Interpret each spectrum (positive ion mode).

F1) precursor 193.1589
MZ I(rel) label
55.0551 9 C4H7+
67.0552 9 C5H7+
69.0708 24 C5H9+
71.0500 18 C4H7O+
79.0550 10 C6H7+
81.0707 24 C6H9+
85.0656 16 C5H9O+
91.0550 5 C7H7+
93.0705 26 C7H9+
95.0498 37 C6H7O+ (loss of C7H14)
95.0862 19 C7H11+ (loss of C6H10O)
97.1019 8 C7H13+ (loss of C6H8O)
105.0706 9 C8H9+ (loss of C5H12O)
107.0861 34 C8H11+ (loss of C5H10O)
109.0653 100 C7H9O+ (loss of C6H12)
109.1016 16 C8H13+ (loss of C5H8O)
111.0810 7 C7H11O+ (loss of C6H10)
119.0861 24 C9H11+ (loss of C4H10O)
121.1016 8 C9H13+ (loss of C4H8O)
123.0808 6 C8H11O+ (loss of C5H10)
123.1172 23 C9H15+ (loss of C4H6O)
133.1015 23 C10H13+ (loss of C3H8O)
135.1172 35 C10H15+ (loss of C3H6O)
137.0964 14 C9H13O+ (loss of C4H8)
149.1331 9 C11H17+ (loss of C2H4O)
151.1123 7 C10H15O+ (loss of C3H6)
175.1486 38 C13H19+ (loss of H2O)
193.1591 48 precursor
What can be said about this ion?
Composition C13H21O+; not identified further. Energy setting: 27.5.
Possible structures for C13H20O [M+H]+ (probability): Ionone, CC(=O)C=CC1C(C)=CCCC1(C)C 39%; pseudoionone, CC(=O)C=CC=C(C)CCC=C(C)C 10%; 7-methyl-4-propan-2-yl-1,3,3a,4,5,7a-hexahydroinden-2-one, CC1=CCC(C(C)C)C2CC(=O)CC12 4%; not listed 47%

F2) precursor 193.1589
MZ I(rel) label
55.0551 37 C4H7+
67.0551 48 C5H7+
69.0706 20 C5H9+
79.0550 19 C6H7+
81.0342 25 C5H5O+
81.0706 34 C6H9+
83.0499 16 C5H7O+
83.0863 13 C6H11+
85.0654 22 C5H9O+
91.0549 23 C7H7+
93.0705 41 C7H9+
95.0497 17 C6H7O+ (loss of C7H14)
95.0861 54 C7H11+ (loss of C6H10O)
99.0810 85 C6H11O+ (loss of C7H10)
105.0704 41 C8H9+ (loss of C5H12O)
107.0861 48 C8H11+ (loss of C5H10O)
109.0655 17 C7H9O+ (loss of C6H12)
109.1016 90 C8H13+ (loss of C5H8O)
119.0859 50 C9H11+ (loss of C4H10O)
121.1015 33 C9H13+ (loss of C4H8O)
123.0807 31 C8H11O+ (loss of C5H10)
123.1166 15 C9H15+ (loss of C4H6O)
133.1014 58 C10H13+ (loss of C3H8O)
135.1171 64 C10H15+ (loss of C3H6O)
137.0963 29 C9H13O+ (loss of C4H8)
147.1166 16 C11H15+ (loss of C2H6O)
175.1483 41 C13H19+ (loss of H2O)
193.1590 100 precursor
Annotation?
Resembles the [M+H-2H2O]+ spectrum of 12-Hydroxy lauric acid (O=C(O)CCCCCCCCCCCO, m/z 181.1587); the precursor differs by +C. Ion formula C13H21O+. The link is tentative. Energy setting: 27.5.

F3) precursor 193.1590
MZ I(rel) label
55.0552 28 C4H7+
67.0551 23 C5H7+
69.0708 13 C5H9+
79.0549 11 C6H7+
81.0343 22 C5H5O+
81.0706 19 C6H9+
83.0499 20 C5H7O+
85.0656 14 C5H9O+
91.0549 16 C7H7+
93.0705 19 C7H9+
95.0498 12 C6H7O+ (loss of C7H14)
95.0862 23 C7H11+ (loss of C6H10O)
99.0810 100 C6H11O+ (loss of C7H10)
105.0704 22 C8H9+ (loss of C5H12O)
107.0861 20 C8H11+ (loss of C5H10O)
109.1017 41 C8H13+ (loss of C5H8O)
111.0810 11 C7H11O+ (loss of C6H10)
119.0860 21 C9H11+ (loss of C4H10O)
121.1015 11 C9H13+ (loss of C4H8O)
123.0807 16 C8H11O+ (loss of C5H10)
123.1172 7 C9H15+ (loss of C4H6O)
133.1014 45 C10H13+ (loss of C3H8O)
135.1171 23 C10H15+ (loss of C3H6O)
137.0962 18 C9H13O+ (loss of C4H8)
147.1171 11 C11H15+ (loss of C2H6O)
151.1484 7 C11H19+ (loss of C2H2O)
175.1486 14 C13H19+ (loss of H2O)
193.1590 59 precursor
What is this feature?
Likely formula C13H20O ([M+H]+, ion C13H21O+). Energy setting: 27.5.
Possible structures for C13H20O [M+H]+ (probability): Ionone, CC(=O)C=CC1C(C)=CCCC1(C)C 13%; pseudoionone, CC(=O)C=CC=C(C)CCC=C(C)C 13%; Edulan II, CC1CC=C2C(C)(C)CC=CC2(C)O1 3%; not listed 71%

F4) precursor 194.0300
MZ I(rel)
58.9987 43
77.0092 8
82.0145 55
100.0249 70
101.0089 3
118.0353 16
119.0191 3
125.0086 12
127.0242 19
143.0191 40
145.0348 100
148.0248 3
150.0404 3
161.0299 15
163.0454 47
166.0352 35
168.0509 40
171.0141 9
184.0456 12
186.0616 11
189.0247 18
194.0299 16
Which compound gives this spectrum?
Unknown. Energy setting: 27.5.

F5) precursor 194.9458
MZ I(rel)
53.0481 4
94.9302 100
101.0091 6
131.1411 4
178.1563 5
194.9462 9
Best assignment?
Unknown. Energy setting: 27.5.

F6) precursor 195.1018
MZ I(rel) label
55.0557 5
67.0551 8 C5H7+
68.9979 55 C3HO2+
69.0344 4
69.0706 6 C5H9+
79.0550 8 C6H7+
81.0342 4 C5H5O+
81.0706 16 C6H9+
83.0499 6 C5H7O+
85.1019 20
91.0548 8 C7H7+
93.0705 15 C7H9+
95.0498 4
95.0860 7 C7H11+
97.0653 5 C6H9O+ (loss of C5H6O2)
105.0703 5 C8H9+ (loss of C3H6O3)
107.0860 21 C8H11+ (loss of C3H4O3)
109.1016 4 C8H13+ (loss of C3H2O3)
111.0446 4
121.1015 17 C9H13+ (loss of C2H2O3)
125.0964 33 C8H13O+ (loss of C3H2O2)
135.0807 7 C9H11O+ (loss of C2H4O2)
135.1170 7
149.0964 5 C10H13O+ (loss of CH2O2)
149.1326 5
153.0911 100 C9H13O2+ (loss of C2H2O)
177.1273 4
195.1010 16 precursor
Best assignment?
Composition C11H15O3+; not identified further. Energy setting: 27.5.

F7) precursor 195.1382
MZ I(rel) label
55.0552 13 C4H7+
67.0551 55 C5H7+
69.0707 17 C5H9+
71.0500 7 C4H7O+
79.0550 35 C6H7+
81.0342 9 C5H5O+
81.0707 100 C6H9+
83.0497 8 C5H7O+
83.0863 8 C6H11+
91.0549 29 C7H7+
93.0705 65 C7H9+
95.0499 5 C6H7O+
95.0861 41 C7H11+
97.0653 12 C6H9O+ (loss of C6H10O)
105.0704 12 C8H9+ (loss of C4H10O2)
107.0860 25 C8H11+ (loss of C4H8O2)
117.0703 11 C9H9+ (loss of C3H10O2)
121.0652 7 C8H9O+ (loss of C4H10O)
121.1015 11 C9H13+ (loss of C3H6O2)
131.0857 13 C10H11+ (loss of C2H8O2)
133.1013 19 C10H13+ (loss of C2H6O2)
135.0810 7 C9H11O+ (loss of C3H8O)
135.1170 38 C10H15+ (loss of C2H4O2)
149.1328 20 C11H17+ (loss of CH2O2)
159.1172 17 C12H15+ (loss of 2 H2O)
177.0551 6
177.1275 15 C12H17O+ (loss of H2O)
195.1382 17 precursor
What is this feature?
Composition C12H19O2+; not identified further. Energy setting: 27.5.

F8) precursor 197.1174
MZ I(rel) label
67.0551 6
70.9587 5
79.0551 7 C6H7+
81.0706 7 C6H9+
91.0548 18 C7H7+
93.0704 22 C7H9+
95.0497 8 C6H7O+
95.0863 4 C7H11+
105.0704 29 C8H9+ (loss of C3H8O3)
107.0860 73 C8H11+ (loss of C3H6O3)
109.0653 6 C7H9O+ (loss of C4H8O2)
109.1015 5 C8H13+ (loss of C3H4O3)
111.9848 5
119.0858 8 C9H11+ (loss of C2H6O3)
121.0651 6 C8H9O+ (loss of C3H8O2)
123.0445 5 C7H7O2+ (loss of C4H10O)
123.1169 3 C9H15+ (loss of C2H2O3)
132.9583 8
133.1014 67 C10H13+ (loss of CH2O2 + H2O)
135.1170 55 C10H15+ (loss of CH2O3)
137.0961 5 C9H13O+ (loss of C2H4O2)
150.9688 7
151.1119 6 C10H15O+ (loss of CH2O2)
155.9742 6
161.0963 34 C11H13O+ (loss of 2 H2O)
173.9850 5
179.1068 100 C11H15O2+ (loss of H2O)
197.1173 61 precursor
Annotation?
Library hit: Loliolide; C11H16O3; [M+H]+; CC1(C)CC(O)CC2(C)OC(=O)C=C12. Class: Organoheterocyclic compounds > Benzofurans. Energy setting: 27.5.

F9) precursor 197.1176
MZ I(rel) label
55.0552 5
67.0551 6
70.9587 5
79.0551 7 C6H7+
81.0706 9 C6H9+
91.0549 22 C7H7+
93.0705 29 C7H9+
95.0498 9 C6H7O+
95.0862 5 C7H11+
105.0704 34 C8H9+ (loss of C3H8O3)
107.0860 71 C8H11+ (loss of C3H6O3)
109.0651 6 C7H9O+ (loss of C4H8O2)
109.1017 9 C8H13+ (loss of C3H4O3)
111.9847 5
119.0860 10 C9H11+ (loss of C2H6O3)
121.0651 6 C8H9O+ (loss of C3H8O2)
132.9585 11
133.1015 77 C10H13+ (loss of CH2O2 + H2O)
135.1170 54 C10H15+ (loss of CH2O3)
137.0600 5 C8H9O2+ (loss of C3H8O)
137.0962 7 C9H13O+ (loss of C2H4O2)
150.9691 10
151.1120 10 C10H15O+ (loss of CH2O2)
155.9742 7
161.0963 35 C11H13O+ (loss of 2 H2O)
173.9852 6
179.1069 100 C11H15O2+ (loss of H2O)
197.1174 58 precursor
Best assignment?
Loliolide, C11H16O3, [M+H]+, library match (level 2). SMILES CC1(C)CC(O)CC2(C)OC(=O)C=C12. Compound class: Benzofurans. Energy setting: 27.5.

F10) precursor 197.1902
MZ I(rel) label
55.0551 28 C4H7+
57.0708 14 C4H9+
59.0500 15 C3H7O+
67.0551 40 C5H7+
69.0707 89 C5H9+
71.0500 59 C4H7O+
79.0550 10 C6H7+
81.0706 62 C6H9+
83.0862 22 C6H11+
85.0654 9 C5H9O+
93.0706 20 C7H9+
95.0861 100 C7H11+
99.0810 15 C6H11O+ (loss of C7H14)
105.0702 11
107.0861 20 C8H11+ (loss of C5H14O)
109.1017 60 C8H13+ (loss of C5H12O)
119.0858 27
121.1015 23
123.1171 46 C9H15+ (loss of C4H10O)
132.9587 9
133.1013 10
161.1327 37
169.1011 11
179.1069 10
179.1430 15
179.1796 17 C13H23+ (loss of H2O)
182.1092 11
197.1902 22 precursor
Annotation?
Likely formula C13H24O ([M+H]+, ion C13H25O+). Energy setting: 27.5.
Possible structures for C13H24O [M+H]+ (probability): 4-(2,6,6-Trimethyl-1-cyclohexenyl)-2-butanol, CC1=C(CCC(C)O)C(C)(C)CCC1 9%; 2,6-dimethyl-2-(4-methylpent-4-enyl)oxane, C=C(C)CCCC1(C)CCCC(C)O1 6%; not listed 85%

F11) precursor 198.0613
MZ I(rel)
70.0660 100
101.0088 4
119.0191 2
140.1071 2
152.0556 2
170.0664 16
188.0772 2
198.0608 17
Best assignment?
Unassigned. Energy setting: 27.5.

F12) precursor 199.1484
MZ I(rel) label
55.0551 5 C4H7+
56.9656 2
69.0707 6 C5H9+
74.0972 8
79.0549 5 C6H7+
81.0705 2
91.0548 8 C7H7+
93.0705 13 C7H9+
105.0704 16 C8H9+ (loss of C7H10)
107.0860 7 C8H11+ (loss of C7H8)
116.9723 7
119.0859 23 C9H11+ (loss of C6H8)
128.0623 8 C10H8+•
129.0703 10 C10H9+ (loss of C5H10)
131.0853 3 C10H11+ (loss of C5H8)
141.0700 5 C11H9+ (loss of C4H10)
142.0779 22 C11H10+•
143.0857 36 C11H11+ (loss of C4H8)
145.1014 3 C11H13+ (loss of C4H6)
155.0857 6 C12H11+ (loss of C3H8)
156.0935 13 C12H12+•
157.1014 62 C12H13+ (loss of C3H6)
169.1013 16 C13H13+ (loss of C2H6)
170.1092 10 C13H14+•
171.1169 24 C13H15+ (loss of C2H4)
175.9854 6
184.1249 19 C14H16+•
199.1483 100 precursor
Best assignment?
Composition C15H19+; not identified further. Energy setting: 27.5.

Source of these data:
Study organism: Lycium chinense
MS platform: Q Exactive
Dataset: Reference metabolome of Lycium chinense, several tissues, redundant spectra removed
